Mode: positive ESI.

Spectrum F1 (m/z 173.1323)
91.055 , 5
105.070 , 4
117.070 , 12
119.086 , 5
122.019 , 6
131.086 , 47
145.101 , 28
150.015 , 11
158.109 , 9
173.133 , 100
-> The ion is C13H17+. (p = 1.00). It comes off at 319 s.

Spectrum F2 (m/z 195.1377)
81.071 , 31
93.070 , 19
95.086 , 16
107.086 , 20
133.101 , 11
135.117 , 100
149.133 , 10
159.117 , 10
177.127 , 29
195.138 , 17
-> The ion is C12H19O2+. Likely class: Lactones. (p = 1.00). It comes off at 307 s.

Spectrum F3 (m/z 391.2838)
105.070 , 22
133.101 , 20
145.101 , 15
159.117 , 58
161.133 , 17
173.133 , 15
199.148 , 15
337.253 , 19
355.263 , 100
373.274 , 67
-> The ion is C24H39O4+. Likely class: Steroids and steroid derivatives. (p = 1.00). It comes off at 314 s.

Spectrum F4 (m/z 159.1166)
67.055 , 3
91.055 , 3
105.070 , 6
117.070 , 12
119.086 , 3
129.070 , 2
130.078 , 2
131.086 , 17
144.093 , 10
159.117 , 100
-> The ion is C12H15+. Possibly formed in the source. (p = 1.00). It comes off at 313 s.

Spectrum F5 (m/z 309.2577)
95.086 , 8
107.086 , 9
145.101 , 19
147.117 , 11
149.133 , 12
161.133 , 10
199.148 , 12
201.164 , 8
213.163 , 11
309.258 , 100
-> The ion is C23H33+. This ion alone may not settle the call. (p = 0.94). It comes off at 312 s.

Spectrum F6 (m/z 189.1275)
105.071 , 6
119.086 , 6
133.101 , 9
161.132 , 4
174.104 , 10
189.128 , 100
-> The ion is C13H17O+. (p = 1.00). It comes off at 329 s.

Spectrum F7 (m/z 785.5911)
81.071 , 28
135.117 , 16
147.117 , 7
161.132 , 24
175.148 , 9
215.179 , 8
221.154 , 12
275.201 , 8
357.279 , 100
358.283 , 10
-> The ion is C48H81O8+. Likely class: Steroids and steroid derivatives. (p = 1.00). It comes off at 307 s.
Possible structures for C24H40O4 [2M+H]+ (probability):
  30% Hyodeoxycholic acid, CC(CCC(=O)O)C1CCC2C3CC(O)C4CC(O)CCC4(C)C3CCC12C
  12% ChenoDeoxyCholic acid, CC(CCC(=O)O)C1CCC2C3C(O)CC4CC(O)CCC4(C)C3CCC12C
  4% CC(CCC(=O)O)C1CCC2C3CCC4CC(O)CCC4(C)C3C(O)CC12C
  54% other

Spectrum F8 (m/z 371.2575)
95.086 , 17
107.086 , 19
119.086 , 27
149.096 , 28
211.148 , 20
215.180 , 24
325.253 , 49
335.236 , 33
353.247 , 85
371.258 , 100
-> The ion is C24H35O3+. Likely class: Steroids and steroid derivatives. (p = 1.00). It comes off at 324 s.

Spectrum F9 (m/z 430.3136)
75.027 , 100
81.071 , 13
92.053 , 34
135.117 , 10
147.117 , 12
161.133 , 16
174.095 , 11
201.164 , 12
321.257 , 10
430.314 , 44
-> Best ion formula, uncertain: C27H44NOS+. (p = 0.81). It comes off at 319 s.

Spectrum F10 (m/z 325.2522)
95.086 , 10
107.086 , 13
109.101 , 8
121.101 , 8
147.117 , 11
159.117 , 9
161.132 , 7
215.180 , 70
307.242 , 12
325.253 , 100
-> The ion is C23H33O+. (p = 0.99). It comes off at 323 s.

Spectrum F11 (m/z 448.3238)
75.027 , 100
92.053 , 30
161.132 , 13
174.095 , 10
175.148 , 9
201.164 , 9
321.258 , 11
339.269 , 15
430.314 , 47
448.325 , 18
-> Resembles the [M+H-H2O]+ spectrum of Met-HDCA (CSCCC(NC(=O)CCC(C)C1CCC2C3CC(O)C4CC(O)CCC4(C)C3CCC12C)C(=O)O, m/z 506.3299); the precursor differs by -C2H2O2. (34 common, 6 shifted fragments) Ion formula C27H46NO2S+. The scaffold is a hypothesis. It comes off at 319 s.

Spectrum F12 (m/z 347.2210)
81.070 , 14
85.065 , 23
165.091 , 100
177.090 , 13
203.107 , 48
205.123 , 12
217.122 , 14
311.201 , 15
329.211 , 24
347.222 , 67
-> Likely formula C21H30O4 ([M+H]+, ion C21H31O4+). (p = 0.93). It comes off at 329 s.
Possible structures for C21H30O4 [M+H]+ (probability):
  13% Cc1c(C)c2c(c(C)c1O)C=CC(C)(CCCC(C)CCC(=O)O)O2 (in silico)
  87% other

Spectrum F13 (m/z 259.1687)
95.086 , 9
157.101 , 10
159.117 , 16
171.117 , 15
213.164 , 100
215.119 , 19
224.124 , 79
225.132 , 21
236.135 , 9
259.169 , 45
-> The ion is C17H23O2+. (p = 1.00). It comes off at 325 s.

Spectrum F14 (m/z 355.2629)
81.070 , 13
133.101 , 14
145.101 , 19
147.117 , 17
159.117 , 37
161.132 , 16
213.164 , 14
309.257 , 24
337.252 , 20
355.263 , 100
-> The ion is C24H35O2+. Likely class: Steroids and steroid derivatives. Possibly formed in the source. (p = 1.00). It comes off at 312 s.

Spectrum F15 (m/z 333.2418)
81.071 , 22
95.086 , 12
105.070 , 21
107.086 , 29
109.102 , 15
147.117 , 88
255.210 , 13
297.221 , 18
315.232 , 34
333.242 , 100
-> Likely formula C21H32O3 ([M+H]+, ion C21H33O3+). Likely class: Steroids and steroid derivatives. (p = 0.85). It comes off at 316 s.
Possible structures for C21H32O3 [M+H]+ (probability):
  30% Alfaxalone, CC(=O)C1CCC2C3CCC4CC(O)CCC4(C)C3C(=O)CC12C
  13% CC(=O)C1=CCC2C3CCC4CC(O)C(O)CC4(C)C3CCC12C
  12% 21-Hydroxypregnenolone, CC12CCC(O)CC1=CCC1C2CCC2(C)C(C(=O)CO)CCC12
  8% CC(=O)C1CCC2C3CC(O)=C4CC(O)CCC4(C)C3CCC12C
  37% other

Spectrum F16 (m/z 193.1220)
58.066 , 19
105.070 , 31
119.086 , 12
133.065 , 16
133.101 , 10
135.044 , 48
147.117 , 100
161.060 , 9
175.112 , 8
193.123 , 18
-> The ion is C12H17O2+. (p = 1.00). It comes off at 325 s.

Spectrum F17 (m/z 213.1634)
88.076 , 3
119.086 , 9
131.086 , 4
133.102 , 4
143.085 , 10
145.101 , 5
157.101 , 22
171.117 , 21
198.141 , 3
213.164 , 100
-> The ion is C16H21+. (p = 1.00). It comes off at 318 s.

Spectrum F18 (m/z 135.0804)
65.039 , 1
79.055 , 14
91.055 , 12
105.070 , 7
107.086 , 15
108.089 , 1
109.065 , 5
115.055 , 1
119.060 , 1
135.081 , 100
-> The ion is C9H11O+. Likely class: Benzene and substituted derivatives. (p = 1.00). It comes off at 330 s.

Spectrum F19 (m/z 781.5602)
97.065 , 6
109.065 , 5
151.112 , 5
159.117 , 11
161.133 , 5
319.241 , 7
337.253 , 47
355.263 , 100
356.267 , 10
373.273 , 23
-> The ion is C48H77O8+. Likely class: Steroids and steroid derivatives. (p = 1.00). It comes off at 319 s.
Possible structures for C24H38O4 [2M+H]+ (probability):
  30% 12alpha-hydroxy-3-oxo-5beta-cholan-24-oate, CC(CCC(=O)O)C1CCC2C3CCC4CC(=O)CCC4(C)C3CC(O)C12C
  21% 7alpha-hydroxy-3-oxo-5beta-cholan-24-oate, CC(CCC(=O)O)C1CCC2C3C(O)CC4CC(=O)CCC4(C)C3CCC12C
  5% 6beta-Hydroxy-3-oxo-5beta-cholan-24-oic Acid, CC(CCC(=O)O)C1CCC2C3CC(O)C4CC(=O)CCC4(C)C3CCC12C
  44% other

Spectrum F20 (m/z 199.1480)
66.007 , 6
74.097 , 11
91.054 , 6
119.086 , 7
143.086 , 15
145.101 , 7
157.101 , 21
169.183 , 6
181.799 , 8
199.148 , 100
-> The ion is C15H19+. (p = 0.99). It comes off at 327 s.

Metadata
Source: Rattus norvegicus
Instrument: Q Exactive
Preparation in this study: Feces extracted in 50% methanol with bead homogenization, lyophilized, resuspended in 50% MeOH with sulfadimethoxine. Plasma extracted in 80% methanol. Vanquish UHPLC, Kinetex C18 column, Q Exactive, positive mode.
Time: time point 4
Latitude and longitude as deposited: 42.06 N, 87.67 W
Method: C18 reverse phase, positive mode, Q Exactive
Treatment: prebiotic diet (GOS and polydextrose)
Strain: Sprague Dawley
Material: feces
Extract: methanol-water methanol-water (1:1)
Sleep: sleep deprivation
Study: ONR Primary - Stool and Plasma
Accession: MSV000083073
